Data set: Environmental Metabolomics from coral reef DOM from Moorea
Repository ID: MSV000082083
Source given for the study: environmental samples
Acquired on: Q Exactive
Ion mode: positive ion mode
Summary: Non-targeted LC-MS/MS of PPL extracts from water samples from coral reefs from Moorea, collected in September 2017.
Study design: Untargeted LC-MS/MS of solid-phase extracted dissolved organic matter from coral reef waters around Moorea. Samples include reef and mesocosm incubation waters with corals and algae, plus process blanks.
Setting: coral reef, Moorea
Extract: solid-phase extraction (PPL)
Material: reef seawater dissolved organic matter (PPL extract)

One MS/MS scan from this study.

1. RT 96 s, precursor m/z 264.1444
tall (> 20 %): 83.0495 [C5H7O+]	84.0446 [C4H6NO+]	85.0286 [C4H5O2+]	110.0603 [C6H8NO+]	111.0443 [C6H7O2+]	126.0552 [C6H8NO2+]	127.0392 [C6H7O3+]	128.0707 [C6H10NO2+]	137.0235 [C7H5O3+]	138.0551 [C7H8NO2+]	142.0865 [C7H12NO2+]	168.0653 [C8H10NO3+ loss of C3H12O3]	169.0503 [C8H9O4+ loss of C3H13NO2]	170.0813 [C8H12NO3+ loss of C3H10O3]	200.0916 [C9H14NO4+ loss of C2H8O2]	214.1076 [C10H16NO4+ loss of CH6O2]	232.1181 [C10H18NO5+ loss of CH4O]	240.9108
medium (5–20 %): 82.0653 [C5H8N+]	109.0286 [C6H5O2+]	129.0546 [C6H9O3+]	140.0706 [C7H10NO2+]	146.0815 [C6H12NO3+]	179.0339	196.0613	196.0970 [C10H14NO3+ loss of CH8O3]	232.0819	247.0819
ID: C11H22NO6+; most likely C11H21NO6 as [M+H]+. No structure assigned. Class: Organooxygen compounds. Confidence 0.95.
